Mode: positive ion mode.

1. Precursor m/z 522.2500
strong (>30%): 164.1070 [C10H14NO+] 194.1175 [C11H16NO2+] 230.1386 [C11H20NO4+] 247.1108 261.1593 [C15H21N2O2+] 438.2053 [C21H32N3O5S+ (loss of CH8O4)] 468.2158 [C22H34N3O6S+ (loss of 3 H2O)] 486.2263 [C22H36N3O7S+ (loss of 2 H2O)]
medium (5-30%): 86.0964 [C5H12N+] 212.1281 [C11H18NO3+] 291.1695 [C16H23N2O3+] 309.1798 [C16H25N2O4+] 360.1948 [C16H30N3O4S+] 504.2368 [C22H38N3O8S+ (loss of H2O)]
Annotation?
Likely formula C22H39N3O9S ([M+H]+, ion C22H40N3O9S+). Confidence 0.91. tR 2.0 min.
Chance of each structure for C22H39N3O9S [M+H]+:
- CSCCC(NC(=O)C1CCCN1C(=O)C(CC(C)C)NCC(=O)C(O)C(O)C(O)CO)C(=O)O (in silico) 13%
- CCC(C)C(NCC(=O)C(O)C(O)C(O)CO)C(=O)N1CCCC1C(=O)NC(CCSC)C(=O)O (in silico) 3%
- not listed 84%

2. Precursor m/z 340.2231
strong (>30%): 130.0862 [C6H12NO2+] 183.1492 [C10H19N2O+] 211.1441 [C11H19N2O2+] 227.1391 [C11H19N2O3+]
medium (5-30%): 86.0964 [C5H12N+] 98.0600 [C5H8NO+] 126.0549 [C6H8NO2+] 340.2231 [C17H30N3O4+ precursor]
Identity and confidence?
The ion is C17H30N3O4+. Confidence 1.00. tR 2.0 min.

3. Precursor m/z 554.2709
strong (>30%): 164.1070 [C10H14NO+] 230.1386 [C11H20NO4+] 261.1593 [C15H21N2O2+] 279.1333 [C14H19N2O4+] 470.2284 [C25H32N3O6+ (loss of CH8O4)] 518.2494 [C26H36N3O8+ (loss of 2 H2O)]
medium (5-30%): 152.0705 [C8H10NO2+] 194.1175 [C11H16NO2+] 212.1281 [C11H18NO3+] 291.1694 [C16H23N2O3+] 309.1799 [C16H25N2O4+] 392.2178 [C20H30N3O5+] 500.2387 [C26H34N3O7+ (loss of 3 H2O)] 536.2593 [C26H38N3O9+ (loss of H2O)]
Annotation?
Likely formula C26H39N3O10 ([M+H]+, ion C26H40N3O10+). Class: Carboxylic acids and derivatives. Confidence 0.92. tR 2.0 min.
Chance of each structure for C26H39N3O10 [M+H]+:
- CC(C)CC(NCC(=O)C(O)C(O)C(O)CO)C(=O)N1CCCC1C(=O)NC(Cc1ccc(O)cc1)C(=O)O (in silico) 9%
- CCC(C)C(NCC(=O)C(O)C(O)C(O)CO)C(=O)N1CCCC1C(=O)NC(Cc1ccc(O)cc1)C(=O)O (in silico) 5%
- not listed 86%

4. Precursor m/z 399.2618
strong (>30%): 86.0965 [C5H12N+] 183.1492 [C10H19N2O+] 211.1442 [C11H19N2O2+]
medium (5-30%): 141.1022 [C7H13N2O+] 169.0971 [C8H13N2O2+] 189.1232 [C8H17N2O3+] 324.2274 [C17H30N3O3+ (loss of C2H5NO2)] 399.2597 [C19H35N4O5+ precursor]
weak (<5%): 116.0707 199.1804 [C11H23N2O+] 213.1233 214.1266 215.1424 227.1753
Best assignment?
Likely formula C19H34N4O5 ([M+H]+, ion C19H35N4O5+). Class: Polypeptides. Confidence 0.96. tR 2.0 min.

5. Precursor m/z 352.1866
strong (>30%): 129.1021 [C6H13N2O+] 136.0756 [C8H10NO+] 179.0701 [C10H11O3+] 193.0971 [C10H13N2O2+] 196.0967 [C10H14NO3+]
medium (5-30%): 86.0964 [C5H12N+] 120.0807 [C8H10N+] 137.0596 [C8H9O2+] 159.1128 [C7H15N2O2+] 166.0862 [C9H12NO2+] 187.1077 [C8H15N2O3+] 253.1180 [C12H17N2O4+ (loss of C5H9NO)] 322.1730 352.1842 [C17H26N3O5+ precursor]
What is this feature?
Likely formula C17H25N3O5 ([M+H]+, ion C17H26N3O5+). Confidence 1.00. tR 2.1 min.

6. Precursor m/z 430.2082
strong (>30%): 86.0964 [C5H12N+] 147.0763 [C5H11N2O3+] 180.1130 [C9H14N3O+] 181.0970 [C9H13N2O2+] 188.0705 [C11H10NO2+] 205.0971 [C11H13N2O2+] 208.1081 [C10H14N3O2+] 209.0919 [C10H13N2O3+] 221.1284 [C12H17N2O2+] 412.1978 [C21H26N5O4+ (loss of H2O)]
medium (5-30%): 83.0604 [C4H7N2+] 84.0444 [C4H6NO+] 159.0916 [C10H11N2+] 260.1600 [C11H22N3O4+]
Which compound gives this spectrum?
Likely formula C21H27N5O5 ([M+H]+, ion C21H28N5O5+). Class: Carboxylic acids and derivatives. Confidence 1.00. tR 2.1 min.
Chance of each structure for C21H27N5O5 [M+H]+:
- NC(=O)CCC(N)C(=O)N1CCCC1C(=O)NC(Cc1c[nH]c2ccccc12)C(=O)O 49%
- not listed 51%

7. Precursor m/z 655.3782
strong (>30%): 183.1491 [C10H19N2O+] 211.1443 [C11H19N2O2+] 399.2599
medium (5-30%): 84.0445 [C4H6NO+] 86.0965 [C5H12N+] 101.0709 [C4H9N2O+] 128.0817 [C5H10N3O+] 129.0657 [C5H9N2O2+] 146.0924 [C5H12N3O2+] 239.1137 240.0976 [C10H14N3O4+] 257.1241 450.2343 [C21H32N5O6+] 637.3673 [C29H49N8O8+ (loss of H2O)]
Which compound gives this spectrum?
Likely formula C29H50N8O9 ([M+H]+, ion C29H51N8O9+). Confidence 0.93. tR 2.1 min.

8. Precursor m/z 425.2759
strong (>30%): 86.0964 [C5H12N+] 183.1491 [C10H19N2O+] 211.1440 [C11H19N2O2+] 215.1390 [C10H19N2O3+] 312.1909 [C15H26N3O4+]
medium (5-30%): 98.0600 [C5H8NO+] 126.0548 [C6H8NO2+] 213.1233 [C10H17N2O3+] 425.2762 [C21H37N4O5+ precursor]
weak (<5%): 116.0705 167.1540 169.1333 195.1127 [C10H15N2O2+] 308.1962
Which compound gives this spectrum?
Likely formula C21H36N4O5 ([M+H]+, ion C21H37N4O5+). Class: Polypeptides. Confidence 1.00. tR 2.1 min.
Chance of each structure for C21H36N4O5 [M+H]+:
- CCC(C)C(N)C(=O)N1CCCC1C(=O)N1CCCC1C(=O)NC(C(=O)O)C(C)C (in silico) 12%
- CC(C)CC(N)C(=O)N1CCCC1C(=O)N1CCCC1C(=O)NC(C(=O)O)C(C)C (in silico) 8%
- not listed 80%

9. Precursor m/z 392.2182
strong (>30%): 136.0757 [C8H10NO+] 229.1547 [C11H21N2O3+]
medium (5-30%): 86.0964 [C5H12N+] 116.0706 [C5H10NO2+] 233.1284 261.1231 392.2180 [C20H30N3O5+ precursor]
weak (<5%): 84.0445 [C4H6NO+] 91.0542 [C7H7+] 119.0490 [C8H7O+] 132.1019 147.0441 [C9H7O2+] 183.1493 [C10H19N2O+] 249.1598 [C14H21N2O2+]
Best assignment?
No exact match. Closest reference: tyrosyl-proline, NC(Cc1ccc(O)cc1)C(=O)N1CCCC1C(=O)O ([M+H]+ 279.1339), shifted by +113.0841 (+C6H11NO). That gives C20H29N3O5 ([M+H]+). Treat the relationship as a lead only. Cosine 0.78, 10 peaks. tR 2.1 min.

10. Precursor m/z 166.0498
strong (>30%): 166.0498 [C8H8NO3+ precursor]
medium (5-30%): 95.0491 [C6H7O+ (loss of C2HNO2)] 110.0600 [C6H8NO+ (loss of C2O2)] 120.0807 122.0599 [C7H8NO+ (loss of CO2)] 123.0439 [C7H7O2+ (loss of HNCO)]
weak (<5%): 138.0548 [C7H8NO2+ (loss of CO)] 141.0546 151.0264 [C7H5NO3+•]
Annotation?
The ion is C8H8NO3+. May be an in-source fragment. Confidence 1.00. tR 2.2 min.

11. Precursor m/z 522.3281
strong (>30%): 86.0965 [C5H12N+] 183.1492 [C10H19N2O+] 215.1391 [C10H19N2O3+] 312.1910 [C15H26N3O4+] 409.2445 [C20H33N4O5+]
medium (5-30%): 98.0600 [C5H8NO+] 120.0806 [C8H10N+] 126.0549 [C6H8NO2+] 195.1126 [C10H15N2O2+] 211.1441 [C11H19N2O2+] 213.1233 [C10H17N2O3+] 279.1323 308.1964 [C16H26N3O3+] 522.3299 [C26H44N5O6+ precursor]
Best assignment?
Likely formula C26H43N5O6 ([M+H]+, ion C26H44N5O6+). Class: Polypeptides. Confidence 0.98. tR 2.2 min.
Chance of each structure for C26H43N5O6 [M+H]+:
- CCC(C)C(N)C(=O)N1CCCC1C(=O)N1CCCC1C(=O)N1CCCC1C(=O)NC(C(=O)O)C(C)C (in silico) 8%
- CC(C)CC(N)C(=O)N1CCCC1C(=O)N1CCCC1C(=O)N1CCCC1C(=O)NC(C(=O)O)C(C)C (in silico) 8%
- not listed 84%

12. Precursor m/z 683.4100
strong (>30%): 86.0965 [C5H12N+] 169.1335 [C9H17N2O+] 183.1492 [C10H19N2O+] 197.1283 [C10H17N2O2+] 211.1440 [C11H19N2O2+] 310.2115 [C16H28N3O3+] 683.4088 [C31H55N8O9+ precursor]
medium (5-30%): 147.0762 [C5H11N2O3+] 244.0925 [C9H14N3O5+] 261.1190 [C9H17N4O5+] 374.2041 [C15H28N5O6+] 395.3021 423.2969 537.3391 [C26H45N6O6+]
What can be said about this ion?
Likely formula C31H54N8O9 ([M+H]+, ion C31H55N8O9+). Confidence 0.95. tR 2.2 min.

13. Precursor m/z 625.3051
strong (>30%): 164.1069 [C10H14NO+] 194.1174 [C11H16NO2+] 212.1281 [C11H18NO3+] 230.1386 [C11H20NO4+] 261.1593 [C15H21N2O2+] 291.1695 [C16H23N2O3+] 309.1797 [C16H25N2O4+] 541.2653 571.2758 [C29H39N4O8+ (loss of 3 H2O)] 589.2867 [C29H41N4O9+ (loss of 2 H2O)]
medium (5-30%): 86.0964 [C5H12N+] 120.0807 [C8H10N+] 217.1336 [C13H17N2O+] 289.1540 [C16H21N2O3+]
What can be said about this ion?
Likely formula C29H44N4O11 ([M+H]+, ion C29H45N4O11+). Confidence 0.97. tR 2.2 min.
Chance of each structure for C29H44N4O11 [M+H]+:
- CC(C)CC(NCC(=O)C(O)C(O)C(O)CO)C(=O)N1CCCC1C(=O)NC(Cc1ccccc1)C(=O)NC(CO)C(=O)O (in silico) 11%
- not listed 89%

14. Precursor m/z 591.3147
strong (>30%): 120.0807 [C8H10N+] 147.0764 [C5H11N2O3+] 183.1492 [C10H19N2O+] 211.1441 [C11H19N2O2+] 217.1336 [C13H17N2O+] 234.1083 [C8H16N3O5+] 245.1282 [C14H17N2O2+] 478.2293 [C22H32N5O7+] 591.3136 [C28H43N6O8+ precursor]
medium (5-30%): 86.0964 [C5H12N+] 130.0499 [C5H8NO3+] 332.1601 [C17H22N3O4+] 358.2125 [C20H28N3O3+] 445.2446 [C23H33N4O5+]
Best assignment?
Likely formula C28H42N6O8 ([M+H]+, ion C28H43N6O8+). Class: Polypeptides. Confidence 0.93. tR 2.3 min.
Chance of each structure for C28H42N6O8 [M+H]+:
- CC(C)CC(N)C(=O)N1CCCC1C(=O)NC(Cc1ccccc1)C(=O)NC(CO)C(=O)NC(CCC(N)=O)C(=O)O (in silico) 9%
- CCC(C)C(N)C(=O)N1CCCC1C(=O)NC(Cc1ccccc1)C(=O)NC(CO)C(=O)NC(CCC(N)=O)C(=O)O (in silico) 5%
- not listed 86%

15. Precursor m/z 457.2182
strong (>30%): 136.0756 [C8H10NO+] 178.0862 [C10H12NO2+] 337.1752 [C17H25N2O5+]
medium (5-30%): 86.0964 [C5H12N+] 104.0528 121.0647 [C8H9O+] 150.0912 [C9H12NO+] 160.0756 [C10H10NO+] 229.1543 [C11H21N2O3+] 295.1643 [C15H23N2O4+] 373.1755 [C20H25N2O5+ (loss of CH8O4)]
weak (<5%): 229.1185 [C10H17N2O4+] 278.1379 [C15H20NO4+] 291.1696 [C16H23N2O3+]
What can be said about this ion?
Likely formula C21H32N2O9 ([M+H]+, ion C21H33N2O9+). Class: Carboxylic acids and derivatives. Confidence 0.97. tR 2.3 min.

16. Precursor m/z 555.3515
strong (>30%): 86.0965 [C5H12N+] 169.1335 [C9H17N2O+] 183.1492 [C10H19N2O+] 197.1284 [C10H17N2O2+] 211.1441 [C11H19N2O2+] 310.2117 [C16H28N3O3+] 555.3509 [C26H47N6O7+ precursor]
medium (5-30%): 133.0607 [C4H9N2O3+] 185.1647 [C10H21N2O+] 246.1447 [C10H20N3O4+] 279.1336 [C14H19N2O4+] 395.3017 423.2964 [C22H39N4O4+] 442.2667 [C20H36N5O6+]
What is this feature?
Likely formula C26H46N6O7 ([M+H]+, ion C26H47N6O7+). Confidence 0.99. tR 2.3 min.

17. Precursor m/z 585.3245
strong (>30%): 183.1492 [C10H19N2O+] 211.1441 [C11H19N2O2+] 244.0926 [C9H14N3O5+] 342.2389 [C17H32N3O4+]
medium (5-30%): 84.0444 [C4H6NO+] 86.0965 [C5H12N+] 199.0712 [C8H11N2O4+] 209.0557 [C9H9N2O4+] 226.0823 [C9H12N3O4+] 323.1346 341.1456 [C14H21N4O6+] 408.2241 426.2346 [C19H32N5O6+] 454.2294 [C20H32N5O7+]
What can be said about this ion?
Likely formula C26H44N6O9 ([M+H]+, ion C26H45N6O9+). Class: Polypeptides. Confidence 0.98. tR 2.3 min.

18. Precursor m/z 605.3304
strong (>30%): 147.0763 [C5H11N2O3+] 244.1289 [C10H18N3O4+]
medium (5-30%): 120.0807 [C8H10N+] 130.0498 [C5H8NO3+] 187.1440 [C9H19N2O2+] 215.1391 [C10H19N2O3+] 227.1024 [C10H15N2O4+] 391.1973 [C19H27N4O5+]
weak (<5%): 86.0965 [C5H12N+] 101.0709 217.1336 [C13H17N2O+] 229.1546 245.1284
What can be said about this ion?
Likely formula C29H44N6O8 ([M+H]+, ion C29H45N6O8+). Confidence 0.97. tR 2.3 min.

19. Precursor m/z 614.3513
strong (>30%): 87.0553 [C3H7N2O+] 229.1546 [C11H21N2O3+] 273.1189
medium (5-30%): 86.0965 [C5H12N+] 159.0761 [C6H11N2O3+] 183.1130 [C9H15N2O2+] 200.1392 [C9H18N3O2+] 255.1084 341.1812 358.2083 386.2036 [C16H28N5O6+]
weak (<5%): 141.0656 [C6H9N2O2+] 202.0817 245.1239
Annotation?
Likely formula C27H47N7O9 ([M+H]+, ion C27H48N7O9+). Class: Polypeptides. Confidence 0.99. tR 2.3 min.

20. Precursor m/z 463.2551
strong (>30%): 86.0964 [C5H12N+] 120.0807 [C8H10N+] 183.1491 [C10H19N2O+] 211.1440 [C11H19N2O2+] 217.1335 [C13H17N2O+] 245.1281 [C14H17N2O2+] 253.1179 [C12H17N2O4+] 350.1709 [C17H24N3O5+] 463.2549 [C23H35N4O6+ precursor]
medium (5-30%): 98.0600 [C5H8NO+] 126.0549 [C6H8NO2+] 235.1075 [C12H15N2O3+] 332.1597 [C17H22N3O4+] 358.2124 [C20H28N3O3+]
What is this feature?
Likely formula C23H34N4O6 ([M+H]+, ion C23H35N4O6+). Class: Polypeptides. Confidence 0.99. tR 2.3 min.
Chance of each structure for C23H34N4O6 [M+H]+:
- CC(C)CC(N)C(=O)N1CCCC1C(=O)NC(Cc1ccccc1)C(=O)NC(CO)C(=O)O (in silico) 15%
- CCC(C)C(N)C(=O)N1CCCC1C(=O)NC(Cc1ccccc1)C(=O)NC(CO)C(=O)O (in silico) 7%
- not listed 78%

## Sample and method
Species: Zea mays, Bacillus subtilis
Acquired on: Q-Exactive
Study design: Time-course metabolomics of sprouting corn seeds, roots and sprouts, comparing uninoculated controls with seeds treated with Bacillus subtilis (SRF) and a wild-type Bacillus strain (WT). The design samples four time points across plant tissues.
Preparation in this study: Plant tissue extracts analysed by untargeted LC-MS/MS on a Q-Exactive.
Run details: material: seed; time: time point T3
Study: Corn Time Laps II
Tags: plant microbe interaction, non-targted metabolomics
